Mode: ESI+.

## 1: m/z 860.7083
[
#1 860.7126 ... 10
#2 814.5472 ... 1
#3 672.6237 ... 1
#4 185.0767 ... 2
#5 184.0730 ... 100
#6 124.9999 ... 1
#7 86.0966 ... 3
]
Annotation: [M+H]+ of PC 41:0, C49H98NO8P (rule-based lipid annotation). RT 15.2 min. Collision energy 25.
Peaks:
- m/z 860.7126 C49H99NO8P+ precursor
- m/z 184.0730 C5H15NO4P+

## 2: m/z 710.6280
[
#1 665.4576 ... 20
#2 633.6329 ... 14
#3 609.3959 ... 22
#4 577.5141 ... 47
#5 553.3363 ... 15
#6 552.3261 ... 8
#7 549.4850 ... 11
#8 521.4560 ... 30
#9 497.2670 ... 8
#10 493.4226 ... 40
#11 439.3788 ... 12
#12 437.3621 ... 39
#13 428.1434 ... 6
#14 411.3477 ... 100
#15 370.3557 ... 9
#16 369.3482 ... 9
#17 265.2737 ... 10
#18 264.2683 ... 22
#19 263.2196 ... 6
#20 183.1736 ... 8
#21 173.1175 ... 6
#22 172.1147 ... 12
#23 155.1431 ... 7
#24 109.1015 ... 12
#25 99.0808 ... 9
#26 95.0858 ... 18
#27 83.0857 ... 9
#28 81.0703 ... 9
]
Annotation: Ion formula C43H84NO6+; adduct and structure open. Likely class: Glycerolipids. (p = 0.98). RT 15.2 min. Collision energy 25.
Peaks:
- m/z 521.4560 C33H61O4+
- m/z 439.3788 C27H51O4+
- m/z 437.3621 C27H49O4+
- m/z 411.3477 C25H47O4+
- m/z 264.2683 C18H34N+
- m/z 183.1736 C12H23O+
- m/z 173.1175 C9H17O3+
- m/z 155.1431 C10H19O+
- m/z 109.1015 C8H13+
- m/z 99.0808 C6H11O+
- m/z 95.0858 C7H11+
- m/z 83.0857 C6H11+
- m/z 81.0703 C6H9+

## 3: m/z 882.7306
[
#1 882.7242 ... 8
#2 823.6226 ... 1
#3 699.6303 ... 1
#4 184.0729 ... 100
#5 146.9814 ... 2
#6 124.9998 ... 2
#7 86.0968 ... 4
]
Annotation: ether phosphatidylcholine; PC O-44:3; C52H100NO7P; [M+H]+. RT 15.2 min. Collision energy 25.
Peaks:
- m/z 882.7242 C52H101NO7P+ precursor
- m/z 184.0729 C5H15NO4P+

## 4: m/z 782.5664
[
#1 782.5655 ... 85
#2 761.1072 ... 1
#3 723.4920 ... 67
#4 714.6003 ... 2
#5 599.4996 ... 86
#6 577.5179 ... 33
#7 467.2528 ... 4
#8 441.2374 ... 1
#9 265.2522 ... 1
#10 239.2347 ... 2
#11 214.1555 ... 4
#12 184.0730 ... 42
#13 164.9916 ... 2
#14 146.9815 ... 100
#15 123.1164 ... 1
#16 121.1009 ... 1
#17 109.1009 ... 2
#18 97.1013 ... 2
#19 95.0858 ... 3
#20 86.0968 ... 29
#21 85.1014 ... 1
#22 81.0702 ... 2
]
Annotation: Ion formula C42H82NNaO8P+; adduct and structure open. Likely class: Glycerophospholipids. (p = 0.97). RT 15.3 min. Collision energy 25.
Peaks:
- m/z 782.5655 C42H82NNaO8P+ precursor
- m/z 723.4920 C39H73NaO8P+
- m/z 599.4996 C37H68NaO4+
- m/z 146.9815 C2H5NaO4P+
- m/z 86.0968 C5H12N+

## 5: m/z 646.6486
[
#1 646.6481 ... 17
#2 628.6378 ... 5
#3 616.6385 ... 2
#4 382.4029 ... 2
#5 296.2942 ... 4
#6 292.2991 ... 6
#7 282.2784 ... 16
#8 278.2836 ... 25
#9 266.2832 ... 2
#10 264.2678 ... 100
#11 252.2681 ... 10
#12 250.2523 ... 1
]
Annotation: Ion formula C43H84NO2+; adduct and structure open. Likely class: Sphingolipids. (p = 0.99). RT 15.6 min. Collision energy 25.
Peaks:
- m/z 646.6481 C43H84NO2+ precursor
- m/z 628.6378 C43H82NO+
- m/z 296.2942 C19H38NO+
- m/z 282.2784 C18H36NO+
- m/z 278.2836 C19H36N+
- m/z 264.2678 C18H34N+
- m/z 252.2681 C17H34N+

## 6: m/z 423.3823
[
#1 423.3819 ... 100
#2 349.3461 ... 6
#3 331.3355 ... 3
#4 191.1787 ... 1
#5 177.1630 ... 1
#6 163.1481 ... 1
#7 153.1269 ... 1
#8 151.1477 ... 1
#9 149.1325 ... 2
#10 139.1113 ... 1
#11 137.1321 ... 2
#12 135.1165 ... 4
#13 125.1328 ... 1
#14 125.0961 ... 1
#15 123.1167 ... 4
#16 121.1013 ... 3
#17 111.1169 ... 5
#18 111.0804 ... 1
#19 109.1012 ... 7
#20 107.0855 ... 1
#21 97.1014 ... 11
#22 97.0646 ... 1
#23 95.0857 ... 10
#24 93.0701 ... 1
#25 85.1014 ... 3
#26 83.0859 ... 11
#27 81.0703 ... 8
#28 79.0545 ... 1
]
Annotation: Ion formula C27H51O3+; adduct and structure open. Likely class: Glycerolipids. (p = 1.00). RT 15.7 min. Collision energy 25.
Peaks:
- m/z 423.3819 C27H51O3+ precursor
- m/z 349.3461 C24H45O+
- m/z 331.3355 C24H43+
- m/z 191.1787 C14H23+
- m/z 177.1630 C13H21+
- m/z 163.1481 C12H19+
- m/z 153.1269 C10H17O+
- m/z 151.1477 C11H19+
- m/z 149.1325 C11H17+
- m/z 139.1113 C9H15O+
- m/z 137.1321 C10H17+
- m/z 135.1165 C10H15+
- m/z 125.1328 C9H17+
- m/z 125.0961 C8H13O+
- m/z 123.1167 C9H15+
- m/z 121.1013 C9H13+
- m/z 111.1169 C8H15+
- m/z 111.0804 C7H11O+
- m/z 109.1012 C8H13+
- m/z 107.0855 C8H11+
- m/z 97.1014 C7H13+
- m/z 97.0646 C6H9O+
- m/z 95.0857 C7H11+
- m/z 93.0701 C7H9+
- m/z 85.1014 C6H13+
- m/z 83.0859 C6H11+
- m/z 81.0703 C6H9+
- m/z 79.0545 C6H7+

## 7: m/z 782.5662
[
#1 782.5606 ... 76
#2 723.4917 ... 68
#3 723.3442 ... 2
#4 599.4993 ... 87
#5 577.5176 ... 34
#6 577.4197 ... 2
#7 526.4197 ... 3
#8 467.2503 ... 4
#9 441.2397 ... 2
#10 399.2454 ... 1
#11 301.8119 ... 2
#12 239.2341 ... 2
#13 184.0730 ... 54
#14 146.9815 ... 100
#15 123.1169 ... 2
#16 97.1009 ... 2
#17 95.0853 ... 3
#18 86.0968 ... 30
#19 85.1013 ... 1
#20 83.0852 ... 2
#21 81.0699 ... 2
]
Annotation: Lipid PC 34:1 (C42H82NO8P, [M+Na]+), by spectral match. Class: phosphatidylcholine. RT 15.7 min. Collision energy 25.
Peaks:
- m/z 782.5606 C42H82NNaO8P+ precursor
- m/z 723.4917 C39H73NaO8P+
- m/z 146.9815 C2H5NaO4P+
- m/z 86.0968 C5H12N+

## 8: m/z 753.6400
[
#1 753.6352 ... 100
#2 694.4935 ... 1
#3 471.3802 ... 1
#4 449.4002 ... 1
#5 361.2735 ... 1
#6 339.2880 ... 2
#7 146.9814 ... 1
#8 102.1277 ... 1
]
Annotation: Unknown. RT 15.7 min. Collision energy 25.

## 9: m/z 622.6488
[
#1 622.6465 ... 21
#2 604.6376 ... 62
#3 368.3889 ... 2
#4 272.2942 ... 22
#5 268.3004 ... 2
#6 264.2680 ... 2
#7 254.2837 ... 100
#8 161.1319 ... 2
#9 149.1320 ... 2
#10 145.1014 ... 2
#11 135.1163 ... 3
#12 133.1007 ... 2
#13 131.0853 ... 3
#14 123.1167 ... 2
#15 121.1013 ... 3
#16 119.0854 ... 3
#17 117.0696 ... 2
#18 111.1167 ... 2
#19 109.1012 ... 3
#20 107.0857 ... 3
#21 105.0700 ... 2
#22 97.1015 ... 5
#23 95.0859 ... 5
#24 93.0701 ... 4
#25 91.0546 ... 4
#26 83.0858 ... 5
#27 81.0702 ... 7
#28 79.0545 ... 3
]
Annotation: C41H84NO2+; most likely C41H83NO2 as [M+H]+. No structure assigned. (p = 0.97). RT 15.8 min. Collision energy 25.
Peaks:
- m/z 622.6465 C41H84NO2+ precursor
- m/z 604.6376 C41H82NO+
- m/z 272.2942 C17H38NO+
- m/z 254.2837 C17H36N+
- m/z 97.1015 C7H13+
- m/z 95.0859 C7H11+
- m/z 91.0546 C7H7+
- m/z 83.0858 C6H11+
- m/z 81.0702 C6H9+
Structure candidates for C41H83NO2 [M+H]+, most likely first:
- CCCCCCCCCCCCCCCCCCCCCCCC(=O)NC(C)C(O)CCCCCCCCCCCCCC (in silico) 0.09
- CCCCCCCCCCCCCCCCCCCCCCCC(=O)NCC(O)CCCCCCCCCCCCCCC (in silico) 0.07
- other 0.84

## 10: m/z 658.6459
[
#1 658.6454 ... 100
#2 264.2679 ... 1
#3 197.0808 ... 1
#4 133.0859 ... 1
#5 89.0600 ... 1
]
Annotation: C42H85NNaO2+; most likely C42H85NO2 as [M+Na]+. No structure assigned. This ion alone may not settle the call. (p = 0.93). RT 15.8 min. Collision energy 25.
Peaks:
- m/z 658.6454 C42H85NNaO2+ precursor
- m/z 264.2679 C18H34N+

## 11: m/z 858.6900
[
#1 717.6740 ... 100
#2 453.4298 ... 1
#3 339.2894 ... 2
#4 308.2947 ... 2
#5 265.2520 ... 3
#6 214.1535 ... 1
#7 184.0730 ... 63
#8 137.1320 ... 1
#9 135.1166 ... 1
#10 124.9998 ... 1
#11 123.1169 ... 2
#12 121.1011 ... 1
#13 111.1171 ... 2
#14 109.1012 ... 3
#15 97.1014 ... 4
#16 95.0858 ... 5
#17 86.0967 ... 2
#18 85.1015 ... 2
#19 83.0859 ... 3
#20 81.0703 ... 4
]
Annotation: Ion formula C49H97NO8P+; adduct and structure open. Likely class: Glycerophospholipids. (p = 1.00). RT 15.9 min. Collision energy 25.
Peaks:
- m/z 717.6740 C47H89O4+
- m/z 184.0730 C5H15NO4P+
- m/z 97.1014 C7H13+
- m/z 95.0858 C7H11+

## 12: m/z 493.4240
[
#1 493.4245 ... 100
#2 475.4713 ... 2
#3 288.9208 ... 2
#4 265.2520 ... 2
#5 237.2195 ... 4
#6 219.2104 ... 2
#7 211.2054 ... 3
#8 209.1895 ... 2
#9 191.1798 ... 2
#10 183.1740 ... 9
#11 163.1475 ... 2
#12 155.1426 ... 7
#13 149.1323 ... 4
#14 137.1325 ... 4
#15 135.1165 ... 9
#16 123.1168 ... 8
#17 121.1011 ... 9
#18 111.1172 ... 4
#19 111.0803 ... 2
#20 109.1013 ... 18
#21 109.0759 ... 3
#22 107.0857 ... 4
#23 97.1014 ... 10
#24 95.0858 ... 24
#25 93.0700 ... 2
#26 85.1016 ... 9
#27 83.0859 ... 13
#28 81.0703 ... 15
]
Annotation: Ion formula C31H57O4+; adduct and structure open. Likely class: Glycerolipids. (p = 1.00). RT 15.9 min. Collision energy 25.
Peaks:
- m/z 493.4245 C31H57O4+ precursor
- m/z 265.2520 C18H33O+
- m/z 219.2104 C16H27+
- m/z 211.2054 C14H27O+
- m/z 209.1895 C14H25O+
- m/z 191.1798 C14H23+
- m/z 183.1740 C12H23O+
- m/z 163.1475 C12H19+
- m/z 155.1426 C10H19O+
- m/z 149.1323 C11H17+
- m/z 137.1325 C10H17+
- m/z 135.1165 C10H15+
- m/z 123.1168 C9H15+
- m/z 121.1011 C9H13+
- m/z 111.1172 C8H15+
- m/z 111.0803 C7H11O+
- m/z 109.1013 C8H13+
- m/z 107.0857 C8H11+
- m/z 97.1014 C7H13+
- m/z 95.0858 C7H11+
- m/z 93.0700 C7H9+
- m/z 85.1016 C6H13+
- m/z 83.0859 C6H11+
- m/z 81.0703 C6H9+

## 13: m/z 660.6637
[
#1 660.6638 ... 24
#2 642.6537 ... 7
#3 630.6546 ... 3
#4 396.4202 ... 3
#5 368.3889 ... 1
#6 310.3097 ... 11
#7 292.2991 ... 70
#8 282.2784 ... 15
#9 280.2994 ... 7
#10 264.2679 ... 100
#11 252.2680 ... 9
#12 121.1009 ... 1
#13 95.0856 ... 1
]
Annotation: Ion formula C44H86NO2+; adduct and structure open. Likely class: Sphingolipids. (p = 1.00). RT 16.0 min. Collision energy 25.
Peaks:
- m/z 660.6638 C44H86NO2+ precursor
- m/z 642.6537 C44H84NO+
- m/z 310.3097 C20H40NO+
- m/z 282.2784 C18H36NO+
- m/z 280.2994 C19H38N+
- m/z 264.2679 C18H34N+
- m/z 252.2680 C17H34N+

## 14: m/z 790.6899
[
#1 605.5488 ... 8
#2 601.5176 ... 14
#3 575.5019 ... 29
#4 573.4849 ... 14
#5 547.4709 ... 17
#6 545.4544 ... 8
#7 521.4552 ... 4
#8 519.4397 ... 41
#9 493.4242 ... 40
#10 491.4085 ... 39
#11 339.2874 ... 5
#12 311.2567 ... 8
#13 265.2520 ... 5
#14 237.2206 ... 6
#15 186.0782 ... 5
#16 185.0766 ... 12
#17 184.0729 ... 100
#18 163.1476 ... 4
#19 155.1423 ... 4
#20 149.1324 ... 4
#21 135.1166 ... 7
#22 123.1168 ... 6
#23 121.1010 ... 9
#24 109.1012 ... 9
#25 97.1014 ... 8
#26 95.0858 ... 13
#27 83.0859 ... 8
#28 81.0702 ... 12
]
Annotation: triacylglycerol; TG 46:3; C49H88O6; [M+NH4]+. RT 16.0 min. Collision energy 25.
Peaks:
- m/z 601.5176 C39H69O4+
- m/z 547.4709 C35H63O4+
- m/z 519.4397 C33H59O4+
- m/z 493.4242 C31H57O4+
- m/z 491.4085 C31H55O4+
- m/z 265.2520 C18H33O+
- m/z 237.2206 C16H29O+
- m/z 155.1423 C10H19O+
- m/z 149.1324 C11H17+
- m/z 135.1166 C10H15+
- m/z 123.1168 C9H15+
- m/z 121.1010 C9H13+
- m/z 109.1012 C8H13+
- m/z 97.1014 C7H13+
- m/z 95.0858 C7H11+
- m/z 83.0859 C6H11+
- m/z 81.0702 C6H9+

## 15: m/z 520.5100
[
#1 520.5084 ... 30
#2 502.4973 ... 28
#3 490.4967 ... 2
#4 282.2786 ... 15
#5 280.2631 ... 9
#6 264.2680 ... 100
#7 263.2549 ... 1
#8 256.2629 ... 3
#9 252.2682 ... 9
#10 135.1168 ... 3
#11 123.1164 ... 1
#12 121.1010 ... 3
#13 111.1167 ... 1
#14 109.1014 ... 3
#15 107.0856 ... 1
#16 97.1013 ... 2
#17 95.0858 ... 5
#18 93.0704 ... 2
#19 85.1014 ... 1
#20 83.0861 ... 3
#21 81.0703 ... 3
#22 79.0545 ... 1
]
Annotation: C34H66NO2+; most likely C34H67NO3 as [M+H-H2O]+. No structure assigned. Likely class: Sphingolipids. (p = 0.95). RT 16.1 min. Collision energy 25.
Peaks:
- m/z 520.5084 C34H66NO2+ precursor
- m/z 502.4973 C34H64NO+
- m/z 282.2786 C18H36NO+
- m/z 280.2631 C18H34NO+
- m/z 264.2680 C18H34N+
- m/z 252.2682 C17H34N+
- m/z 95.0858 C7H11+

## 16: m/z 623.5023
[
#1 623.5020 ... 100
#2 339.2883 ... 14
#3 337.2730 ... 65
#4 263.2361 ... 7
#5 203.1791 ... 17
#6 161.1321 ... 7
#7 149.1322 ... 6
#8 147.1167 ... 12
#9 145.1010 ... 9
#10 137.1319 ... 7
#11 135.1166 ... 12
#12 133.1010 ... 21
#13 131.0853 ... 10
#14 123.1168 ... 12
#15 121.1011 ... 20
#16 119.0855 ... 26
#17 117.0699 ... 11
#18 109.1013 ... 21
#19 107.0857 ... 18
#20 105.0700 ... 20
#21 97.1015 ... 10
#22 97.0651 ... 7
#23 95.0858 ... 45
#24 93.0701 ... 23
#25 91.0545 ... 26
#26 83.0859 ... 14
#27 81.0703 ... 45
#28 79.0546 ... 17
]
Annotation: C41H67O4+; most likely C41H68O5 as [M+H-H2O]+. No structure assigned. Likely class: Glycerolipids. (p = 0.92). RT 16.1 min. Collision energy 25.
Peaks:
- m/z 623.5020 C41H67O4+ precursor
- m/z 337.2730 C21H37O3+
- m/z 203.1791 C15H23+
- m/z 161.1321 C12H17+
- m/z 149.1322 C11H17+
- m/z 147.1167 C11H15+
- m/z 145.1010 C11H13+
- m/z 137.1319 C10H17+
- m/z 135.1166 C10H15+
- m/z 133.1010 C10H13+
- m/z 131.0853 C10H11+
- m/z 123.1168 C9H15+
- m/z 121.1011 C9H13+
- m/z 119.0855 C9H11+
- m/z 117.0699 C9H9+
- m/z 109.1013 C8H13+
- m/z 107.0857 C8H11+
- m/z 105.0700 C8H9+
- m/z 97.1015 C7H13+
- m/z 97.0651 C6H9O+
- m/z 95.0858 C7H11+
- m/z 93.0701 C7H9+
- m/z 91.0545 C7H7+
- m/z 83.0859 C6H11+
- m/z 81.0703 C6H9+
- m/z 79.0546 C6H7+

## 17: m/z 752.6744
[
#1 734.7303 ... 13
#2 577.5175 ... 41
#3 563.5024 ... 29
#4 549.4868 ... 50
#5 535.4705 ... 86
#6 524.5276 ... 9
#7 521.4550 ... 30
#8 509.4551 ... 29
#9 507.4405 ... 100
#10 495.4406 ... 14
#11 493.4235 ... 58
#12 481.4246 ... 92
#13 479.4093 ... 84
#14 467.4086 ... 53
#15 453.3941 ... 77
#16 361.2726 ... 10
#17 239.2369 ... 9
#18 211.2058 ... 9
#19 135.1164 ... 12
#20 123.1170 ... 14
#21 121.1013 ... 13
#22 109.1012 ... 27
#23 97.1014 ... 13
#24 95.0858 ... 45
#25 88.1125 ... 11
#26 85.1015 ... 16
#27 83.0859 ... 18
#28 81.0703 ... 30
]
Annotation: Ion formula C46H90NO6+; adduct and structure open. Likely class: Glycerolipids. (p = 1.00). RT 16.2 min. Collision energy 25.
Peaks:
- m/z 563.5024 C36H67O4+
- m/z 549.4868 C35H65O4+
- m/z 509.4551 C32H61O4+
- m/z 507.4405 C32H59O4+
- m/z 495.4406 C31H59O4+
- m/z 481.4246 C30H57O4+
- m/z 479.4093 C30H55O4+
- m/z 467.4086 C29H55O4+
- m/z 453.3941 C28H53O4+
- m/z 239.2369 C16H31O+
- m/z 211.2058 C14H27O+
- m/z 135.1164 C10H15+
- m/z 123.1170 C9H15+
- m/z 121.1013 C9H13+
- m/z 109.1012 C8H13+
- m/z 97.1014 C7H13+
- m/z 95.0858 C7H11+
- m/z 85.1015 C6H13+
- m/z 83.0859 C6H11+
- m/z 81.0703 C6H9+

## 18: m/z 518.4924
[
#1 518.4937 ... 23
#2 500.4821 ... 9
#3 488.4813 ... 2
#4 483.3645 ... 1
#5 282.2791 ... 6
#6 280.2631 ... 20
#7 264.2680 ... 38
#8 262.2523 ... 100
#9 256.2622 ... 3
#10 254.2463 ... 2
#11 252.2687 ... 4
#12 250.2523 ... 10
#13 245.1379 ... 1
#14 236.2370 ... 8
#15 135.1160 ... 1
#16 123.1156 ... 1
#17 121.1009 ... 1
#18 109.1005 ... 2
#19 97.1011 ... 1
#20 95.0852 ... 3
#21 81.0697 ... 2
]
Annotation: Cer 34:2;O2, C34H65NO3, [M+H-H2O]+; ceramide by its class-specific fragments. Sum composition; the individual chains are not resolved. RT 16.2 min. Collision energy 25.
Peaks:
- m/z 518.4937 C34H64NO2+ precursor
- m/z 500.4821 C34H62NO+
- m/z 282.2791 C18H36NO+
- m/z 280.2631 C18H34NO+
- m/z 264.2680 C18H34N+
- m/z 262.2523 C18H32N+
- m/z 250.2523 C17H32N+
- m/z 236.2370 C16H30N+

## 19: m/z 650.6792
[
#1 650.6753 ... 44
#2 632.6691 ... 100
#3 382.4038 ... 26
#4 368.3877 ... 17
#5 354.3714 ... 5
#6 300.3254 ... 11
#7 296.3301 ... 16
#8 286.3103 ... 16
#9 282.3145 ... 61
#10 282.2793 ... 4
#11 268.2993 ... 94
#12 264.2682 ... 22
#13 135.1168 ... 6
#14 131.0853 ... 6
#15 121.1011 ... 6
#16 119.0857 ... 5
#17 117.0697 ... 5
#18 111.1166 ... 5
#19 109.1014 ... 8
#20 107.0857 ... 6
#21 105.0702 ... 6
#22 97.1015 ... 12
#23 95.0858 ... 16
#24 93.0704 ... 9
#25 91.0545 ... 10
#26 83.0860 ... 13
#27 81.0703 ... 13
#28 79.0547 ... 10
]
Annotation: C43H88NO2+; most likely C43H87NO2 as [M+H]+. No structure assigned. (p = 0.96). RT 16.2 min. Collision energy 25.
Peaks:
- m/z 650.6753 C43H88NO2+ precursor
- m/z 632.6691 C43H86NO+
- m/z 382.4038 C25H52NO+
- m/z 300.3254 C19H42NO+
- m/z 286.3103 C18H40NO+
- m/z 282.2793 C18H36NO+
- m/z 268.2993 C18H38N+
- m/z 264.2682 C18H34N+
- m/z 135.1168 C10H15+
- m/z 121.1011 C9H13+
- m/z 119.0857 C9H11+
- m/z 111.1166 C8H15+
- m/z 109.1014 C8H13+
- m/z 107.0857 C8H11+
- m/z 105.0702 C8H9+
- m/z 97.1015 C7H13+
- m/z 95.0858 C7H11+
- m/z 93.0704 C7H9+
- m/z 91.0545 C7H7+
- m/z 83.0860 C6H11+
- m/z 81.0703 C6H9+
- m/z 79.0547 C6H7+
Structure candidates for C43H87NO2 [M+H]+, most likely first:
- CCCCCCCCCCCCCCCCCCCCCCCCC(=O)NC(C)C(O)CCCCCCCCCCCCCCC (in silico) 0.11
- CCCCCCCCCCCCCCCCCCCCCCCCC(=O)NCCC(O)CCCCCCCCCCCCCCC (in silico) 0.03
- other 0.86

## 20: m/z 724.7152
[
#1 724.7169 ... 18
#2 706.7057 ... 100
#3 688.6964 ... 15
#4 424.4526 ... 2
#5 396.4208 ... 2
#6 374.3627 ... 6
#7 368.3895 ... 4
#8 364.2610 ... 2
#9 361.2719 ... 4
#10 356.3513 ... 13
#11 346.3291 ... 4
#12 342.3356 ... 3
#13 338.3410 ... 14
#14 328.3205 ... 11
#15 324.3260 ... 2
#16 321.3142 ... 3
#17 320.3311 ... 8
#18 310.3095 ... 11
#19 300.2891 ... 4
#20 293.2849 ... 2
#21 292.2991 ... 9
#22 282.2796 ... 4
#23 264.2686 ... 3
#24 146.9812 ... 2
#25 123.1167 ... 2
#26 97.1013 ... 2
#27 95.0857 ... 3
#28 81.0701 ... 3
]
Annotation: C46H94NO4+; most likely C46H93NO4 as [M+H]+. No structure assigned. Likely class: Sphingolipids. (p = 0.93). RT 16.2 min. Collision energy 25.
Peaks:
- m/z 724.7169 C46H94NO4+ precursor
- m/z 706.7057 C46H92NO3+
- m/z 688.6964 C46H90NO2+
- m/z 374.3627 C22H48NO3+
- m/z 338.3410 C22H44NO+
- m/z 328.3205 C20H42NO2+
- m/z 320.3311 C22H42N+
- m/z 300.2891 C18H38NO2+

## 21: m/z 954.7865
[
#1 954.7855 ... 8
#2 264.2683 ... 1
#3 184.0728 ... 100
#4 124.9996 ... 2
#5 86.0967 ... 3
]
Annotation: [M+H]+ of PC 48:2, C56H108NO8P. (p = 1.00). RT 16.3 min. Collision energy 25.
Peaks:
- m/z 954.7855 C56H109NO8P+ precursor
- m/z 184.0728 C5H15NO4P+

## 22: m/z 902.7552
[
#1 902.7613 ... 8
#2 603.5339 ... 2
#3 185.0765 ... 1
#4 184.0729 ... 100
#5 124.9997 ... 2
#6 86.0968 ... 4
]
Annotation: Lipid: PC 44:0 (C52H104NO8P, [M+H]+). RT 16.3 min. Collision energy 25.
Peaks:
- m/z 902.7613 C52H105NO8P+ precursor
- m/z 184.0729 C5H15NO4P+

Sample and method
Organism: Homo sapiens
MS platform: ABI Sciex 6600 TripleTOF
Material: Cultured cells
Strain: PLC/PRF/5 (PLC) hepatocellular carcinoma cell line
Genotype: wild type
Run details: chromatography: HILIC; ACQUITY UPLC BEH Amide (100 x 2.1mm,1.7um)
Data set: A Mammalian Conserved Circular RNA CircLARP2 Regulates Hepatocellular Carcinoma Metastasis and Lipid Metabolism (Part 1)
